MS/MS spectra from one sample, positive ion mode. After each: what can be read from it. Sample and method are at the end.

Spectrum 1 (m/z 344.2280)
58.066 9
59.050 6 C3H7O+
85.029 3
87.045 7 C4H7O2+
89.060 100 C4H9O2+ from *CCOCCO
90.064 6
92.020 7
99.044 2
123.042 3
133.086 54 C6H13O3+ from *CCOCCOCCO
134.089 2
177.112 17 C8H17O4+ from *CCOCCOCCOCCO
184.976 2
237.050 7
301.022 3
326.225 3
327.201 76
328.204 3
Assignment: C14H30O8, seen as [M+NH4]+; assigned to heptaethylene glycol, OCCOCCOCCOCCOCCOCCOCCO. Class: Organooxygen compounds. RT 1.8 min.
Ranked candidates for C14H30O8 [M+NH4]+: heptaethylene glycol, OCCOCCOCCOCCOCCOCCOCCO: 93%; something else: 7%

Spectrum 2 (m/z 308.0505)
58.066 5
116.968 5
125.015 6 C7H6Cl+ chlorobenzyl
140.026 3 C7H7ClN+
141.010 5 C7H6ClO+
152.026 41 C8H7ClN+
169.005 32 C8H6ClO2+ from *C(C(=O)O)c1ccccc1Cl
170.037 19 C8H9ClNO+
195.036 8
198.032 100 C9H9ClNO2+
199.035 3
308.051 42 C15H15ClNO2S+ precursor
Assignment: [M+H]+ of Clopidogrel carboxylic acid (C15H14ClNO2S); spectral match. O=C(O)C(c1ccccc1Cl)N1CCc2sccc2C1. Belongs to Carboxylic acids and derivatives. RT 1.8 min.

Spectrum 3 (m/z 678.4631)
59.050 39 C3H7O+
73.029 6 C3H5O2+
73.066 3
85.065 4 C5H9O+
87.045 20 C4H7O2+
87.081 3
89.060 100 C4H9O2+
90.064 4
101.060 11 C5H9O2+
103.039 8 C4H7O3+
103.076 17 C5H11O2+
117.055 4 C5H9O3+
117.091 2
129.091 3
131.070 3
133.086 41 C6H13O3+
147.102 14 C7H15O3+
161.117 4
175.096 2
177.112 9 C8H17O4+
191.127 8
205.144 3
235.154 3
661.436 6
678.464 13 C31H68NO14+ precursor
Assignment: Likely formula C31H64O14 ([M+NH4]+, ion C31H68NO14+). Class: Organooxygen compounds. RT 1.8 min.

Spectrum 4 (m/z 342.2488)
58.066 11
59.050 58 C3H7O+
87.045 15 C4H7O2+
89.060 100 C4H9O2+
101.060 8 C5H9O2+
103.039 3
103.076 42 C5H11O2+
104.107 9
123.042 4
133.086 33 C6H13O3+
140.144 4
147.101 30 C7H15O3+
161.117 6 C8H17O3+
184.074 10
191.128 13
205.144 5
223.153 3
237.050 9
249.169 5
267.180 5 C12H27O6+ loss of C3H9NO
300.278 5
301.021 9
325.189 3
325.222 90
326.226 5
Assignment: Likely formula C15H32O7 ([M+NH4]+, ion C15H36NO7+). Class: Organooxygen compounds. RT 1.8 min.
Ranked candidates for C15H32O7 [M+NH4]+: CCOCCOCCOCCOCCOCCOCCOC: 11%; COCCOCCCOCCOCCOCCOCCOC (in silico): 8%; OCCCOCCCOCCCOCCOCCOCCO (in silico): 3%; something else: 78%

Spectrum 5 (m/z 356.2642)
58.066 6
59.050 100 C3H7O+
87.044 6 C4H7O2+
89.060 67 C4H9O2+
100.113 6
101.060 9 C5H9O2+
103.039 5 C4H7O3+
103.076 54 C5H11O2+
104.079 4
114.067 4
117.055 5 C5H9O3+
117.091 6 C6H13O2+
133.086 5 C6H13O3+
147.101 32 C7H15O3+
152.026 5
161.117 12 C8H17O3+
169.005 4
198.032 12
205.143 11
223.154 4
237.049 4
249.090 2
263.185 3
281.196 4 C13H29O6+ loss of C3H9NO
315.036 8
339.206 4
339.238 77
340.241 7
Assignment: Likely formula C16H34O7 ([M+NH4]+, ion C16H38NO7+). Class: Organooxygen compounds. RT 1.8 min.

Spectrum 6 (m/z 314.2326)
60.082 10 C3H10N+
69.071 3
85.029 100 C4H5O2+
120.081 2
135.117 2
144.102 3
153.127 3
255.114 4
255.158 8
283.011 3
314.232 56 C17H32NO4+ precursor
Assignment: acylcarnitine; CAR 10:1; C17H31NO4; [M+H]+. RT 1.8 min.

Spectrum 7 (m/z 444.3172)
59.050 50 C3H7O+
59.061 13
60.082 5
73.029 2
73.065 2
87.045 9 C4H7O2+
89.060 100 C4H9O2+
92.023 2
101.060 8 C5H9O2+
103.076 30 C5H11O2+
117.091 3
120.081 8
133.086 35 C6H13O3+
146.060 2
147.102 26 C7H15O3+
161.117 6 C8H17O3+
177.112 4 C8H17O4+
178.086 5
180.102 5 C10H14NO2+
191.128 10 C9H19O4+
205.143 6 C10H21O4+
235.155 4 C11H23O5+
249.169 5
293.196 4
351.237 3
369.248 4
385.175 3
415.202 3
427.290 49
428.291 4
444.314 14 C20H46NO9+ precursor
Assignment: Likely formula C20H42O9 ([M+NH4]+, ion C20H46NO9+). Class: Organooxygen compounds. RT 1.9 min.

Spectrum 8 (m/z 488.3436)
59.050 38 C3H7O+
73.029 3
73.066 3
85.065 3
87.045 11 C4H7O2+
87.081 2
89.060 100 C4H9O2+
90.064 3
101.060 10 C5H9O2+
103.076 25 C5H11O2+
117.091 3
133.086 36 C6H13O3+
147.102 19 C7H15O3+
161.117 4 C8H17O3+
177.112 7 C8H17O4+
191.128 10 C9H19O4+
195.036 2
205.144 4
216.123 3
235.154 4
249.170 3
274.128 2
293.197 2
337.223 3
395.266 2
471.316 30
472.319 3
488.347 12 C22H50NO10+ precursor
Assignment: Likely formula C22H46O10 ([M+NH4]+, ion C22H50NO10+). Class: Organooxygen compounds. RT 1.9 min.
Ranked candidates for C22H46O10 [M+NH4]+: CCCOCCOCCOCCOCCOCCOCCOCCOCCOCCOC: 28%; COCCOCCOCCOCCOCCOCCOCCOCCOCCOC(C)C: 11%; something else: 61%

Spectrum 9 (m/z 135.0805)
79.055 4 C6H7+ loss of C3H4O
91.055 14 C7H7+ loss of C2H4O
93.070 5 C7H9+ loss of C2H2O
105.070 11 C8H9+ loss of CH2O
107.049 2
107.086 100 C8H11+ loss of CO
108.089 5
109.065 6 C7H9O+ loss of C2H2
119.061 5
135.081 14 C9H11O+ precursor
Assignment: Composition C9H11O+; not identified further. Class: Benzene and substituted derivatives. Possibly formed in the source. RT 1.9 min.

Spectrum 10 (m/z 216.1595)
86.097 94 C5H12N+
128.107 68 C7H14NO+ from *CN(CCCC)C(C)=O
170.117 100 C9H16NO2+ loss of C2H6O
171.121 4
174.149 12 C9H20NO2+ loss of C2H2O
185.071 6
216.159 4 C11H22NO3+ precursor
Assignment: C11H21NO3, seen as [M+H]+; assigned to Ethyl 3-(N-butylacetamido)propionate, CCCCN(CCC(=O)OCC)C(C)=O. Class: Carboxylic acids and derivatives. RT 1.9 min.
Ranked candidates for C11H21NO3 [M+H]+: Ethyl 3-(N-butylacetamido)propionate, CCCCN(CCC(=O)OCC)C(C)=O: 96%; something else: 4%

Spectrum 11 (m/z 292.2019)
57.071 10 C4H9+
86.097 1 C5H12N+
95.086 1
97.065 2 C6H9O+
101.060 2 C5H9O2+
109.101 1
115.076 1 C6H11O2+
120.081 4 C8H10N+
123.080 1
125.071 6 C6H9N2O+
126.055 6 C6H8NO2+
142.086 1 C7H12NO2+
146.117 1 C7H16NO2+
191.119 1 C11H15N2O+
208.144 5 C11H18N3O+ loss of C5H8O
209.128 20 C11H17N2O2+ loss of C5H9N
210.131 1
218.129 10 C12H16N3O+ loss of C4H10O
219.113 1
229.235 1
269.057 1
274.192 2 C16H24N3O+ loss of H2O
292.202 100 C16H26N3O2+ precursor
Assignment: Likely formula C16H25N3O2 ([M+H]+, ion C16H26N3O2+). Class: Organonitrogen compounds. RT 1.9 min.

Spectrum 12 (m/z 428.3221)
55.055 6 C4H7+
57.034 4
57.071 10 C4H9+
58.066 3
59.050 100 C3H7O+
69.071 3
73.065 6 C4H9O+
83.086 6 C6H11+
85.065 3
87.045 8 C4H7O2+
87.081 6 C5H11O+
89.060 64 C4H9O2+
101.060 9 C5H9O2+
101.097 17 C6H13O+
103.039 3
103.076 39 C5H11O2+
115.076 4
117.055 6 C5H9O3+
117.091 15 C6H13O2+
131.071 4
131.107 5 C7H15O2+
133.086 13 C6H13O3+
145.122 18 C8H17O2+
147.102 5 C7H15O3+
159.138 8 C9H19O2+
161.117 14 C8H17O3+
175.133 6 C9H19O3+
177.112 3
189.148 6 C10H21O3+
191.128 3
203.163 4
219.159 6 C11H23O4+
234.071 2
411.296 45 C20H43O8+ loss of NH3
412.303 4
428.320 24 C20H46NO8+ precursor
Assignment: Likely formula C20H42O8 ([M+NH4]+, ion C20H46NO8+). Class: Organooxygen compounds. RT 1.9 min.

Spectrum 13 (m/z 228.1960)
55.055 12 C4H7+
67.055 34 C5H7+
69.071 25 C5H9+
71.050 9 C4H7O+
81.071 48 C6H9+
83.086 46 C6H11+
84.960 9
85.065 10 C5H9O+
93.070 13 C7H9+
95.086 100 C7H11+
97.065 11 C6H9O+
97.102 29 C7H13+
99.081 9 C6H11O+
107.086 13 C8H11+
109.065 7 C7H9O+
109.102 77 C8H13+
111.081 15 C7H11O+
113.060 9 C6H9O2+
119.086 17 C9H11+
121.101 10 C9H13+
123.081 9 C8H11O+
123.117 15 C9H15+
125.096 9 C8H13O+
127.112 7 C8H15O+
133.101 19 C10H13+ loss of C3H13NO2
135.117 7 C10H15+ loss of C3H11NO2
137.096 11
147.117 12 C11H15+ loss of C2H11NO2
149.133 9 C11H17+ loss of C2H9NO2
151.112 12 C10H15O+ loss of C3H11NO
151.148 12 C11H19+ loss of C2H7NO2
175.148 57 C13H19+ loss of 2 H2O + NH3
193.159 29 C13H21O+ loss of H2O + NH3
210.185 20
211.169 9 C13H23O2+ loss of NH3
228.196 13 C13H26NO2+ precursor
Assignment: Composition C13H26NO2+; not identified further. Class: Fatty Acyls. RT 1.9 min.

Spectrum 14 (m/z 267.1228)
55.055 3
57.034 9 C3H5O+
61.029 12 C2H5O2+
69.034 54 C4H5O+
71.050 3
73.029 3
81.034 6 C5H5O+
83.050 16 C5H7O+
85.029 17 C4H5O2+
87.045 4
91.039 11 C3H7O3+
91.055 5 C7H7+
93.070 39 C7H9+
95.050 2
99.045 4 C5H7O2+
103.040 3
105.070 9 C8H9+
111.044 12 C6H7O2+
113.060 2
119.049 19 C8H7O+
121.065 100 C8H9O+
122.068 3
123.081 7 C8H11O+
129.055 13 C6H9O3+
147.065 12 C6H11O4+
209.118 2
267.121 4 C14H19O5+ precursor
Assignment: Composition C14H19O5+; not identified further. RT 1.9 min.
Ranked candidates for C14H20O6 [M+H-H2O]+: Cc1ccc(C2OC(CO)C(O)C(C(O)CO)O2)cc1: 6%; Cc1ccc(C2OCC(O)C(C(O)C(O)CO)O2)cc1: 6%; something else: 88%

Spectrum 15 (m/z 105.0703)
58.066 1
60.082 2
64.928 1
65.039 1
77.039 2 C6H5+ loss of C2H4
79.055 16 C6H7+ loss of C2H2
88.035 1
95.050 6
103.055 9
105.070 100 C8H9+ precursor
Assignment: Composition C8H9+; not identified further. RT 1.9 min.

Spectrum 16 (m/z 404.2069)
69.034 13 C4H5O+
83.050 4
85.029 4
93.070 10 C7H9+
105.070 100 C8H9+
106.074 3
111.044 4 C6H7O2+
119.049 3
121.065 41 C8H9O+
129.055 5 C6H9O3+
147.065 5 C6H11O4+
267.123 5
387.180 11
Assignment: Likely formula C22H26O6 ([M+NH4]+, ion C22H30NO6+). RT 1.9 min.
Ranked candidates for C22H26O6 [M+NH4]+: Cc1ccc(C2OC3COC(c4ccc(C)cc4)OC3C(C(O)CO)O2)cc1: 47%; Cc1ccc(C2OCC(C(O)C(O)C3COC(c4ccc(C)cc4)O3)O2)cc1: 9%; Cc1ccccc1C1OC2COC(c3ccccc3C)OC2C(C(O)CO)O1: 4%; Cc1ccc(C2OCC(C3OC(c4ccc(C)cc4)OC3C(O)CO)O2)cc1: 3%; something else: 37%

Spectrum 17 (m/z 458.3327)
55.055 8 C4H7+
57.071 23 C4H9+
58.066 4
59.050 60 C3H7O+
59.061 22
73.077 17
74.097 26
83.086 5 C6H11+
85.029 5 C4H5O2+
87.044 14 C4H7O2+
89.060 100 C4H9O2+
90.064 4
100.112 13
101.060 7 C5H9O2+
101.096 20 C6H13O+
103.076 19 C5H11O2+
105.070 6 C8H9+
120.081 4
123.042 6
131.107 4 C7H15O2+
133.086 30 C6H13O3+
137.058 13
145.122 20 C8H17O2+
147.102 7 C7H15O3+
159.138 7 C9H19O2+
177.112 12 C8H17O4+
189.149 5 C10H21O3+
195.036 5
197.078 7
205.144 4
223.132 4
239.154 4
265.142 6
284.179 4
441.307 42 C21H45O9+ loss of NH3
458.334 25 C21H48NO9+ precursor
Assignment: Composition C21H48NO9+; not identified further. Class: Organooxygen compounds. RT 1.9 min.

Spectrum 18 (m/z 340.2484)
57.071 3
59.050 6 C3H7O+
60.082 12 C3H10N+
67.055 2
69.071 2
81.070 6 C6H9+
83.086 2
85.029 100 C4H5O2+
86.032 3
89.060 10
95.086 8 C7H11+
101.096 4
109.101 3
137.133 2
144.102 3
145.122 3
159.138 3
161.132 3
281.175 4
323.243 9
340.248 63 C19H34NO4+ precursor
Assignment: Lipid: CAR 12:2 (C19H33NO4, [M+H]+). RT 2.0 min.

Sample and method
Organism: Homo sapiens
MS platform: Q-Exactive MS
Study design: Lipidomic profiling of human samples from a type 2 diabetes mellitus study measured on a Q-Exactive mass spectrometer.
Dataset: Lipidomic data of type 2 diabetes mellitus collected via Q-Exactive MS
